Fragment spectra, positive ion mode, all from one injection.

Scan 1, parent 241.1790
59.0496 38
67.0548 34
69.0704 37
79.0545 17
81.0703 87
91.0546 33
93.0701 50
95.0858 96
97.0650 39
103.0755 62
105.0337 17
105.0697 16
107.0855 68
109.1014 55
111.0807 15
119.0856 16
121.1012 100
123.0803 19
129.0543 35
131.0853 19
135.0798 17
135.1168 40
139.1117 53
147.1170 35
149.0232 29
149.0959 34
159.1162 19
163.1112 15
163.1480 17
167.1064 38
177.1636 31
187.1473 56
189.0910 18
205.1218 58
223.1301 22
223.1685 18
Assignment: The ion is C14H25O3+. It comes off at 8.0 min.
Peak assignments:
  223.1685: C14H23O2+ (loss of H2O)
  187.1473: C14H19+ (loss of 3 H2O)
  177.1636: C13H21+ (loss of CH2O2 + H2O)
  167.1064: C10H15O2+ (loss of C4H10O)
  163.1480: C12H19+ (loss of C2H6O3)
  163.1112: C11H15O+ (loss of C3H10O2)
  159.1162: C12H15+ (loss of C2H10O3)
  147.1170: C11H15+ (loss of C3H10O3)
  139.1117: C9H15O+
  135.1168: C10H15+
  131.0853: C10H11+
  129.0543: C6H9O3+
  123.0803: C8H11O+
  121.1012: C9H13+
  119.0856: C9H11+
  111.0807: C7H11O+
  109.1014: C8H13+
  107.0855: C8H11+
  105.0697: C8H9+
  105.0337: C7H5O+
  103.0755: C5H11O2+
  97.0650: C6H9O+
  95.0858: C7H11+
  93.0701: C7H9+
  91.0546: C7H7+
  81.0703: C6H9+
  79.0545: C6H7+
  69.0704: C5H9+
  67.0548: C5H7+
  59.0496: C3H7O+

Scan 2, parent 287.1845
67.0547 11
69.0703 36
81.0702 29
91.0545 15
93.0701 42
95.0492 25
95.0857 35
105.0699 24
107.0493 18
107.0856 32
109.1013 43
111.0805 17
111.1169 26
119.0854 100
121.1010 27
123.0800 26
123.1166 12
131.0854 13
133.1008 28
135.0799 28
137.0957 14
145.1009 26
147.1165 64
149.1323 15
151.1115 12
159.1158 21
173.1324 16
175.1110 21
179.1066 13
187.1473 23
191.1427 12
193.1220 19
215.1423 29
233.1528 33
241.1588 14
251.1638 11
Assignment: Ion C15H27O5+, likely [M+H]+ of C15H26O5; structure open. It comes off at 8.0 min.
Peak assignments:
  251.1638: C15H23O3+ (loss of 2 H2O)
  233.1528: C15H21O2+ (loss of 3 H2O)
  215.1423: C15H19O+ (loss of H8O4)
  193.1220: C12H17O2+ (loss of C3H10O3)
  191.1427: C13H19O+ (loss of C2H8O4)
  187.1473: C14H19+
  175.1110: C12H15O+
  173.1324: C13H17+
  159.1158: C12H15+
  151.1115: C10H15O+
  149.1323: C11H17+
  147.1165: C11H15+
  145.1009: C11H13+
  137.0957: C9H13O+
  135.0799: C9H11O+
  133.1008: C10H13+
  131.0854: C10H11+
  123.1166: C9H15+
  123.0800: C8H11O+
  121.1010: C9H13+
  119.0854: C9H11+
  111.1169: C8H15+
  111.0805: C7H11O+
  109.1013: C8H13+
  107.0856: C8H11+
  107.0493: C7H7O+
  105.0699: C8H9+
  95.0857: C7H11+
  95.0492: C6H7O+
  93.0701: C7H9+
  91.0545: C7H7+
  81.0702: C6H9+
  69.0703: C5H9+
  67.0547: C5H7+

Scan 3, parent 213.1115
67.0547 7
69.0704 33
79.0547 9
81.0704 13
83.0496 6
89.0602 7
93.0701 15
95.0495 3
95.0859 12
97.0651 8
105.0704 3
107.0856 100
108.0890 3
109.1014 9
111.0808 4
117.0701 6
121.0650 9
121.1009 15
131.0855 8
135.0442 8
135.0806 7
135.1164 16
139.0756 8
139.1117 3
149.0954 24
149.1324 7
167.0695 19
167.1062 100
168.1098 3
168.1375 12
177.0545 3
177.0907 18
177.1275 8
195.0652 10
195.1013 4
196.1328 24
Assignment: Ion C11H17O4+, likely [M+H]+ of C11H16O4; structure open. It comes off at 7.9 min.
Peak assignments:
  177.0907: C11H13O2+ (loss of 2 H2O)
  167.1062: C10H15O2+ (loss of CH2O2)
  167.0695: C9H11O3+ (loss of C2H6O)
  149.0954: C10H13O+ (loss of CH2O2 + H2O)
  139.0756: C8H11O2+ (loss of C3H6O2)
  135.1164: C10H15+ (loss of CH2O4)
  135.0806: C9H11O+ (loss of C2H6O3)
  135.0442: C8H7O2+ (loss of C3H10O2)
  131.0855: C10H11+ (loss of CH6O4)
  121.1009: C9H13+ (loss of C2H4O4)
  121.0650: C8H9O+ (loss of C3H8O3)
  117.0701: C9H9+ (loss of C2H8O4)
  109.1014: C8H13+
  107.0856: C8H11+
  97.0651: C6H9O+
  95.0859: C7H11+
  93.0701: C7H9+
  89.0602: C4H9O2+
  83.0496: C5H7O+
  81.0704: C6H9+
  79.0547: C6H7+
  69.0704: C5H9+
  67.0547: C5H7+

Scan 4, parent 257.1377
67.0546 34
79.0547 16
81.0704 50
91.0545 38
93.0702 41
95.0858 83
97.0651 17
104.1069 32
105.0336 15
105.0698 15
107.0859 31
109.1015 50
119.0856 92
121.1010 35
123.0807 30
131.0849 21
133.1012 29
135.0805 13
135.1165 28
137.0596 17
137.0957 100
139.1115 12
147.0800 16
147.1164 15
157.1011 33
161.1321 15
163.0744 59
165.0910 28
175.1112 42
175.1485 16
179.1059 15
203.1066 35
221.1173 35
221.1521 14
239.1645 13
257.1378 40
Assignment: The ion is C13H21O5+. It comes off at 7.9 min.
Peak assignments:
  257.1378: C13H21O5+ (precursor)
  221.1173: C13H17O3+ (loss of 2 H2O)
  203.1066: C13H15O2+ (loss of 3 H2O)
  179.1059: C11H15O2+ (loss of C2H6O3)
  175.1112: C12H15O+ (loss of CH6O4)
  165.0910: C10H13O2+ (loss of C3H8O3)
  163.0744: C10H11O2+ (loss of C3H10O3)
  161.1321: C12H17+ (loss of CH4O5)
  157.1011: C12H13+
  147.1164: C11H15+
  147.0800: C10H11O+
  139.1115: C9H15O+
  137.0957: C9H13O+
  137.0596: C8H9O2+
  135.1165: C10H15+
  135.0805: C9H11O+
  133.1012: C10H13+
  131.0849: C10H11+
  123.0807: C8H11O+
  121.1010: C9H13+
  119.0856: C9H11+
  109.1015: C8H13+
  107.0859: C8H11+
  105.0698: C8H9+
  105.0336: C7H5O+
  97.0651: C6H9O+
  95.0858: C7H11+
  93.0702: C7H9+
  91.0545: C7H7+
  81.0704: C6H9+
  79.0547: C6H7+
  67.0546: C5H7+

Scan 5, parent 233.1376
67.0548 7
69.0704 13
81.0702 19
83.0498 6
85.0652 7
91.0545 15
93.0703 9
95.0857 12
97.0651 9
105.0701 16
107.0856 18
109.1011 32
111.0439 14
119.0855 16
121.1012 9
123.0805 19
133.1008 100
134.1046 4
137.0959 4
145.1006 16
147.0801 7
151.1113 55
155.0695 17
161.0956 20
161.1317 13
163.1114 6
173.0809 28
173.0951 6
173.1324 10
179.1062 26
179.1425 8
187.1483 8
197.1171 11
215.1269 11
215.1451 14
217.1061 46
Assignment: Ion C11H21O5+, likely [M+H]+ of C11H20O5; structure open. It comes off at 7.9 min.
Peak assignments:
  217.1061: C10H17O5+ (loss of CH4)
  215.1269: C11H19O4+ (loss of H2O)
  197.1171: C11H17O3+ (loss of 2 H2O)
  179.1062: C11H15O2+ (loss of 3 H2O)
  173.0809: C8H13O4+ (loss of C3H8O)
  161.0956: C11H13O+ (loss of H8O4)
  155.0695: C8H11O3+ (loss of C3H10O2)
  151.1113: C10H15O+ (loss of CH6O4)
  147.0801: C10H11O+ (loss of CH10O4)
  137.0959: C9H13O+ (loss of C2H8O4)
  133.1008: C10H13+
  123.0805: C8H11O+
  121.1012: C9H13+
  119.0855: C9H11+
  111.0439: C6H7O2+
  109.1011: C8H13+
  107.0856: C8H11+
  105.0701: C8H9+
  97.0651: C6H9O+
  95.0857: C7H11+
  93.0703: C7H9+
  91.0545: C7H7+
  85.0652: C5H9O+
  83.0498: C5H7O+
  81.0702: C6H9+
  69.0704: C5H9+
  67.0548: C5H7+
Candidates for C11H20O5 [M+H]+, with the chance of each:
  3-hydroxyundecanedioic acid, O=C(O)CCCCCCCC(O)CC(=O)O, p=0.15
  none of these, p=0.85

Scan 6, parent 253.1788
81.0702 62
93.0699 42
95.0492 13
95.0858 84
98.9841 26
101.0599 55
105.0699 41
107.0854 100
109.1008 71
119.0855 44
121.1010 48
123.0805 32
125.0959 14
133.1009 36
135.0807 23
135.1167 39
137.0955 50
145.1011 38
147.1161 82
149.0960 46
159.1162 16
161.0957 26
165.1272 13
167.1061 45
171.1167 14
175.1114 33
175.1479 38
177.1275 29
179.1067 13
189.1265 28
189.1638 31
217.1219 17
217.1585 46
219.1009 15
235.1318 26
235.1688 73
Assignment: The ion is C15H25O3+. It comes off at 7.9 min.
Peak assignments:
  235.1688: C15H23O2+ (loss of H2O)
  217.1585: C15H21O+ (loss of 2 H2O)
  189.1638: C14H21+ (loss of CH2O2 + H2O)
  189.1265: C13H17O+ (loss of C2H8O2)
  179.1067: C11H15O2+ (loss of C4H10O)
  177.1275: C12H17O+ (loss of C3H8O2)
  175.1479: C13H19+ (loss of C2H6O3)
  175.1114: C12H15O+ (loss of C3H10O2)
  171.1167: C13H15+ (loss of C2H10O3)
  167.1061: C10H15O2+ (loss of C5H10O)
  165.1272: C11H17O+ (loss of C4H8O2)
  159.1162: C12H15+ (loss of C3H10O3)
  149.0960: C10H13O+
  147.1161: C11H15+
  137.0955: C9H13O+
  135.1167: C10H15+
  135.0807: C9H11O+
  133.1009: C10H13+
  125.0959: C8H13O+
  123.0805: C8H11O+
  121.1010: C9H13+
  119.0855: C9H11+
  109.1008: C8H13+
  107.0854: C8H11+
  105.0699: C8H9+
  101.0599: C5H9O2+
  95.0858: C7H11+
  95.0492: C6H7O+
  93.0699: C7H9+
  81.0702: C6H9+

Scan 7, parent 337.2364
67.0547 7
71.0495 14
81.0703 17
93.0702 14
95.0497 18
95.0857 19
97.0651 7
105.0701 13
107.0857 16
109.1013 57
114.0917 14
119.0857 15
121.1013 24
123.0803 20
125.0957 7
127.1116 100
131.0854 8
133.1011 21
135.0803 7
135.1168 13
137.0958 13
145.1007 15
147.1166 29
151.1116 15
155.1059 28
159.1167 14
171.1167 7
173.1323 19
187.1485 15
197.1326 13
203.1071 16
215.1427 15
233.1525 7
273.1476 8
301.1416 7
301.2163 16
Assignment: The ion is C20H33O4+. It comes off at 8.0 min.
Peak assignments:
  301.2163: C20H29O2+ (loss of 2 H2O)
  233.1525: C15H21O2+
  187.1485: C14H19+
  173.1323: C13H17+
  171.1167: C13H15+
  159.1167: C12H15+
  155.1059: C9H15O2+
  151.1116: C10H15O+
  147.1166: C11H15+
  145.1007: C11H13+
  137.0958: C9H13O+
  135.1168: C10H15+
  135.0803: C9H11O+
  133.1011: C10H13+
  131.0854: C10H11+
  127.1116: C8H15O+
  125.0957: C8H13O+
  123.0803: C8H11O+
  121.1013: C9H13+
  119.0857: C9H11+
  109.1013: C8H13+
  107.0857: C8H11+
  105.0701: C8H9+
  97.0651: C6H9O+
  95.0857: C7H11+
  95.0497: C6H7O+
  93.0702: C7H9+
  81.0703: C6H9+
  71.0495: C4H7O+
  67.0547: C5H7+

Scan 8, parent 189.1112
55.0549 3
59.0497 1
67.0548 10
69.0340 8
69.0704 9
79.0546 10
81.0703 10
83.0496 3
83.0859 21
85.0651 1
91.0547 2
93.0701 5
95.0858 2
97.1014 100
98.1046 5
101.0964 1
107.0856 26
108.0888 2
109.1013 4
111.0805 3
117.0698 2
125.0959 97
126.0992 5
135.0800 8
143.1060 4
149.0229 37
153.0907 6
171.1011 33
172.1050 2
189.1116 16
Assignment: Level 2: Azelaic acid | C9H16O4 | [M+H]+ | O=C(O)CCCCCCCC(=O)O Shorthand FA 9:1;O2. It comes off at 8.0 min.
Peak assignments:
  189.1116: C9H17O4+ (precursor)
  171.1011: C9H15O3+ (loss of H2O)
  153.0907: C9H13O2+ (loss of 2 H2O)
  143.1060: C8H15O2+ (loss of CH2O2)
  135.0800: C9H11O+ (loss of 3 H2O)
  125.0959: C8H13O+ (loss of CH2O2 + H2O)
  117.0698: C9H9+ (loss of H8O4)
  111.0805: C7H11O+ (loss of C2H6O3)
  107.0856: C8H11+ (loss of CH6O4)
  101.0964: C6H13O+ (loss of C3H4O3)
  97.1014: C7H13+ (loss of C2H4O4)
  93.0701: C7H9+ (loss of C2H8O4)
  91.0547: C7H7+ (loss of C2H10O4)
  83.0859: C6H11+
  83.0496: C5H7O+
  81.0703: C6H9+
  79.0546: C6H7+
  69.0704: C5H9+
  69.0340: C4H5O+
  67.0548: C5H7+
  59.0497: C3H7O+
  55.0549: C4H7+

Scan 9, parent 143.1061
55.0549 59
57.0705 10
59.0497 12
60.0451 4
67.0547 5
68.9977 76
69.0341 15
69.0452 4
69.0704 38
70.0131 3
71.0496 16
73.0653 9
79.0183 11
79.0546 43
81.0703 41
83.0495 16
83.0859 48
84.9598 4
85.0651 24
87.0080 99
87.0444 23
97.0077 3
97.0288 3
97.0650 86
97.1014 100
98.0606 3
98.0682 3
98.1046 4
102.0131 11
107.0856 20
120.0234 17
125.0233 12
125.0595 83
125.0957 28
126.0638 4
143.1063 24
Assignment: Ion C8H15O2+, likely [M+H]+ of C8H14O2; structure open. It comes off at 7.9 min.
Peak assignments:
  143.1063: C8H15O2+ (precursor)
  125.0957: C8H13O+ (loss of H2O)
  107.0856: C8H11+ (loss of 2 H2O)
  97.1014: C7H13+ (loss of CH2O2)
  97.0650: C6H9O+ (loss of C2H6O)
  87.0444: C4H7O2+ (loss of C4H8)
  85.0651: C5H9O+ (loss of C3H6O)
  83.0859: C6H11+ (loss of C2H4O2)
  83.0495: C5H7O+ (loss of C3H8O)
  81.0703: C6H9+ (loss of C2H6O2)
  79.0546: C6H7+ (loss of C2H8O2)
  73.0653: C4H9O+ (loss of C4H6O)
  71.0496: C4H7O+ (loss of C4H8O)
  69.0704: C5H9+ (loss of C3H6O2)
  69.0341: C4H5O+ (loss of C4H10O)
  67.0547: C5H7+ (loss of C3H8O2)
  59.0497: C3H7O+ (loss of C5H8O)
  57.0705: C4H9+ (loss of C4H6O2)
  55.0549: C4H7+ (loss of C4H8O2)

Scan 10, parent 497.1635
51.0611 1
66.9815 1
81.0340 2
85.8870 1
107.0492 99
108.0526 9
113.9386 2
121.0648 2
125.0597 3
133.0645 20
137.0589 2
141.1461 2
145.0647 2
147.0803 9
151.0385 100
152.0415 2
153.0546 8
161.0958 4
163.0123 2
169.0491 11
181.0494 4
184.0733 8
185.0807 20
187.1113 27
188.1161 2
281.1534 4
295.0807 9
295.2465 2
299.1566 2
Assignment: Ion C23H29O12+, likely [M+H]+ of C23H28O12; structure open. It comes off at 7.9 min.
Peak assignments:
  295.0807: C14H15O7+
  187.1113: C13H15O+
  185.0807: C9H13O4+
  181.0494: C9H9O4+
  169.0491: C8H9O4+
  153.0546: C8H9O3+
  151.0385: C8H7O3+
  147.0803: C10H11O+
  133.0645: C9H9O+
  107.0492: C7H7O+
Candidates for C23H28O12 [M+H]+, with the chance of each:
  COc1cc(C(=O)OCC2OC(Oc3cc(OC)c(OC)c(OC)c3)C(O)C(O)C2O)ccc1O, p=0.13
  none of these, p=0.87

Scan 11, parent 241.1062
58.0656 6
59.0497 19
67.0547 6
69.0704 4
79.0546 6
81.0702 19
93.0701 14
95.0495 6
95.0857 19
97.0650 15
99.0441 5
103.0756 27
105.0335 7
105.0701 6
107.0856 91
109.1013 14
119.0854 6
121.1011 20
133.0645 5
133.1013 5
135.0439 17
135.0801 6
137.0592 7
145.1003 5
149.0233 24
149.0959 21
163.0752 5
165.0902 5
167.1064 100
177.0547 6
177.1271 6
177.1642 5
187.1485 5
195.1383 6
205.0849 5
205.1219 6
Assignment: Ion C12H17O5+, likely [M+H]+ of C12H16O5; structure open. It comes off at 7.9 min.
Peak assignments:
  205.0849: C12H13O3+ (loss of 2 H2O)
  177.0547: C10H9O3+ (loss of C2H8O2)
  167.1064: C10H15O2+ (loss of C2H2O3)
  165.0902: C10H13O2+ (loss of C2H4O3)
  163.0752: C10H11O2+ (loss of C2H6O3)
  149.0959: C10H13O+ (loss of C2H4O4)
  145.1003: C11H13+ (loss of CH4O5)
  137.0592: C8H9O2+
  135.0801: C9H11O+
  135.0439: C8H7O2+
  133.1013: C10H13+
  133.0645: C9H9O+
  121.1011: C9H13+
  119.0854: C9H11+
  109.1013: C8H13+
  107.0856: C8H11+
  105.0701: C8H9+
  105.0335: C7H5O+
  103.0756: C5H11O2+
  99.0441: C5H7O2+
  97.0650: C6H9O+
  95.0857: C7H11+
  95.0495: C6H7O+
  93.0701: C7H9+
  81.0702: C6H9+
  79.0546: C6H7+
  69.0704: C5H9+
  67.0547: C5H7+
  59.0497: C3H7O+

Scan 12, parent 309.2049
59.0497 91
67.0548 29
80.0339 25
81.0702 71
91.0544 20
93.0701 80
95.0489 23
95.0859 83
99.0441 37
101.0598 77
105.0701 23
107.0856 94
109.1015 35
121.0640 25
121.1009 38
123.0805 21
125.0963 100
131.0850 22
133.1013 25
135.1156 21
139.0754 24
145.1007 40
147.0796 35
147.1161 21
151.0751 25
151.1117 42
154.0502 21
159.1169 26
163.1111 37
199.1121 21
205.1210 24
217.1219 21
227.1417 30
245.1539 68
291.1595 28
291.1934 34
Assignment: The ion is C18H29O4+. It comes off at 8.0 min.
Peak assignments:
  245.1539: C16H21O2+ (loss of C2H8O2)
  163.1111: C11H15O+
  159.1169: C12H15+
  151.1117: C10H15O+
  151.0751: C9H11O2+
  147.1161: C11H15+
  147.0796: C10H11O+
  145.1007: C11H13+
  139.0754: C8H11O2+
  133.1013: C10H13+
  131.0850: C10H11+
  125.0963: C8H13O+
  123.0805: C8H11O+
  121.1009: C9H13+
  121.0640: C8H9O+
  109.1015: C8H13+
  107.0856: C8H11+
  105.0701: C8H9+
  101.0598: C5H9O2+
  99.0441: C5H7O2+
  95.0859: C7H11+
  95.0489: C6H7O+
  93.0701: C7H9+
  91.0544: C7H7+
  81.0702: C6H9+
  67.0548: C5H7+
  59.0497: C3H7O+

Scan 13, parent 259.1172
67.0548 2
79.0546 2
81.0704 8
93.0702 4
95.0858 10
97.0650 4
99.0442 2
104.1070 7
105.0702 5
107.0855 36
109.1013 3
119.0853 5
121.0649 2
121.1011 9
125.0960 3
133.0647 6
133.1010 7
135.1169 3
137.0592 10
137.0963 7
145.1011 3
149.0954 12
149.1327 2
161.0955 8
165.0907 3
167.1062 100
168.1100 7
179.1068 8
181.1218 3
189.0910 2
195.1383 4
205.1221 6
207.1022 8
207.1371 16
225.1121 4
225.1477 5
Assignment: Ion C12H19O6+, likely [M+H]+ of C12H18O6; structure open. It comes off at 7.9 min.
Peak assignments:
  179.1068: C11H15O2+ (loss of CH4O4)
  167.1062: C10H15O2+ (loss of C2H4O4)
  161.0955: C11H13O+ (loss of CH6O5)
  149.0954: C10H13O+
  137.0963: C9H13O+
  137.0592: C8H9O2+
  133.1010: C10H13+
  133.0647: C9H9O+
  121.1011: C9H13+
  119.0853: C9H11+
  107.0855: C8H11+
  105.0702: C8H9+
  97.0650: C6H9O+
  95.0858: C7H11+
  93.0702: C7H9+
  81.0704: C6H9+
Candidates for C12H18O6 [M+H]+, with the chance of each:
  CC1(C(=O)O)CC(C)(C(=O)O)CC(C)(C(=O)O)C1, p=0.39
  none of these, p=0.61

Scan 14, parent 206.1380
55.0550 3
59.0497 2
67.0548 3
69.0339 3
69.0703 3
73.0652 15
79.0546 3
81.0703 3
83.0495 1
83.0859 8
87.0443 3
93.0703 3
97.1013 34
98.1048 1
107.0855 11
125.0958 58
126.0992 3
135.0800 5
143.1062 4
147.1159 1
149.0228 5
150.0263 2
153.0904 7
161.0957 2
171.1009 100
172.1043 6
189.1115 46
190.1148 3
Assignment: Ion C9H20NO4+, likely [M+NH4]+ of C9H16O4; structure open. It comes off at 8.0 min.
Peak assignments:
  189.1115: C9H17O4+ (loss of NH3)
  171.1009: C9H15O3+ (loss of H2O + NH3)
  153.0904: C9H13O2+ (loss of 2 H2O + NH3)
  143.1062: C8H15O2+ (loss of CH5NO2)
  135.0800: C9H11O+ (loss of H9NO3)
  125.0958: C8H13O+ (loss of CH7NO3)
  107.0855: C8H11+ (loss of CH9NO4)
  97.1013: C7H13+
  83.0859: C6H11+
  73.0652: C4H9O+
Candidates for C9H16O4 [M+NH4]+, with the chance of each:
  Azelaic acid, O=C(O)CCCCCCCC(=O)O, p=0.36
  none of these, p=0.64

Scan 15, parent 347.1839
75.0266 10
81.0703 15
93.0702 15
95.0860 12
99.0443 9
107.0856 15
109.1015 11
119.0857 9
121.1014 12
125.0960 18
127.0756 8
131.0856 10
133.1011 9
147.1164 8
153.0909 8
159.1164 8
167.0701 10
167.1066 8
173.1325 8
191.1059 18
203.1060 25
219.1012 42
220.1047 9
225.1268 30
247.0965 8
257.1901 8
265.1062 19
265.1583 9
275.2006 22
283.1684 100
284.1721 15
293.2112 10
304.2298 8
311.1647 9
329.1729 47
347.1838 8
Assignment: The ion is C20H27O5+. It comes off at 7.9 min.
Peak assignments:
  347.1838: C20H27O5+ (precursor)
  329.1729: C20H25O4+ (loss of H2O)
  311.1647: C20H23O3+ (loss of 2 H2O)
  283.1684: C19H23O2+ (loss of CH2O2 + H2O)
  275.2006: C18H27O2+ (loss of C2O3)
  265.1583: C19H21O+ (loss of CH6O4)
  265.1062: C14H17O5+ (loss of C6H10)
  257.1901: C18H25O+ (loss of C2H2O4)
  247.0965: C14H15O4+
  225.1268: C16H17O+
  219.1012: C13H15O3+
  203.1060: C13H15O2+
  191.1059: C12H15O2+
  173.1325: C13H17+
  167.1066: C10H15O2+
  167.0701: C9H11O3+
  159.1164: C12H15+
  153.0909: C9H13O2+
  147.1164: C11H15+
  133.1011: C10H13+
  131.0856: C10H11+
  127.0756: C7H11O2+
  125.0960: C8H13O+
  121.1014: C9H13+
  119.0857: C9H11+
  109.1015: C8H13+
  107.0856: C8H11+
  99.0443: C5H7O2+
  95.0860: C7H11+
  93.0702: C7H9+
  81.0703: C6H9+

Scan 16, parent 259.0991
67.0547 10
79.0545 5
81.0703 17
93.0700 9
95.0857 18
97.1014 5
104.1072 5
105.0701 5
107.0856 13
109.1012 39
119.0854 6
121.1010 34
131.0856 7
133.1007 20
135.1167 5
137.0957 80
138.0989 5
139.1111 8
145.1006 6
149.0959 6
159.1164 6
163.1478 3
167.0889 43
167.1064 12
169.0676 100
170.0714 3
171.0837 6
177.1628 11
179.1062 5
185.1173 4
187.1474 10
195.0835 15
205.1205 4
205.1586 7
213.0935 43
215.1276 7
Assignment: Best ion formula, uncertain: C12H19O4S+. It comes off at 8.0 min.
Peak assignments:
  215.1276: C11H19O4+ (loss of CS)
  213.0935: C11H17O2S+ (loss of CH2O2)
  195.0835: C11H15OS+ (loss of CH2O2 + H2O)
  185.1173: C10H17O3+ (loss of C2H2OS)
  179.1062: C11H15O2+ (loss of CH4O2S)
  171.0837: C9H15OS+ (loss of C3H4O3)
  169.0676: C9H13OS+ (loss of C3H6O3)
  167.1064: C10H15O2+ (loss of C2H4O2S)
  167.0889: C10H15S+ (loss of C2H4O4)
  159.1164: C12H15+ (loss of H4O4S)
  149.0959: C10H13O+
  145.1006: C11H13+
  139.1111: C9H15O+
  137.0957: C9H13O+
  135.1167: C10H15+
  133.1007: C10H13+
  131.0856: C10H11+
  121.1010: C9H13+
  119.0854: C9H11+
  109.1012: C8H13+
  107.0856: C8H11+
  105.0701: C8H9+
  97.1014: C7H13+
  95.0857: C7H11+
  93.0700: C7H9+
  81.0703: C6H9+
  79.0545: C6H7+
  67.0547: C5H7+

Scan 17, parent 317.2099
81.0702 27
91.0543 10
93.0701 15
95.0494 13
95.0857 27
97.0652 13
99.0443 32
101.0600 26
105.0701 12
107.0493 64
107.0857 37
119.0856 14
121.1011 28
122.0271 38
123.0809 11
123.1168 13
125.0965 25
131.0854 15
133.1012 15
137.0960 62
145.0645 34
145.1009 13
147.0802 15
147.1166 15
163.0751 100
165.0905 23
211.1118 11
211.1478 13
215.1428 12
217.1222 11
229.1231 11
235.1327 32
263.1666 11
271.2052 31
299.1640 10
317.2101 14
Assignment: The ion is C20H29O3+. It comes off at 8.0 min.
Peak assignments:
  317.2101: C20H29O3+ (precursor)
  271.2052: C19H27O+ (loss of CH2O2)
  235.1327: C14H19O3+ (loss of C6H10)
  229.1231: C15H17O2+ (loss of C5H12O)
  217.1222: C14H17O2+
  215.1428: C15H19O+
  211.1478: C16H19+
  165.0905: C10H13O2+
  163.0751: C10H11O2+
  147.1166: C11H15+
  147.0802: C10H11O+
  145.1009: C11H13+
  145.0645: C10H9O+
  137.0960: C9H13O+
  133.1012: C10H13+
  131.0854: C10H11+
  125.0965: C8H13O+
  123.1168: C9H15+
  123.0809: C8H11O+
  121.1011: C9H13+
  119.0856: C9H11+
  107.0857: C8H11+
  107.0493: C7H7O+
  105.0701: C8H9+
  101.0600: C5H9O2+
  99.0443: C5H7O2+
  97.0652: C6H9O+
  95.0857: C7H11+
  95.0494: C6H7O+
  93.0701: C7H9+
  91.0543: C7H7+
  81.0702: C6H9+

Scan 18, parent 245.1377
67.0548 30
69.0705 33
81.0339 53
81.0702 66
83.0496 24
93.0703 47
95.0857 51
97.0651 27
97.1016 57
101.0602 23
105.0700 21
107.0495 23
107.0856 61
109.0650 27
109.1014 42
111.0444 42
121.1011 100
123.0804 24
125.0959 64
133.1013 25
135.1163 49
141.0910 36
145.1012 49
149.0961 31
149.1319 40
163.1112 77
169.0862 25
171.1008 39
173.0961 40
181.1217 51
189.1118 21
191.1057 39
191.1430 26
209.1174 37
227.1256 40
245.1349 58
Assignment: Not annotated. It comes off at 8.0 min.

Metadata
Organisms in the study include: Bacteria, Fungi
MS platform: Q Exactive Plus
Material: building material coupon swab
Setting: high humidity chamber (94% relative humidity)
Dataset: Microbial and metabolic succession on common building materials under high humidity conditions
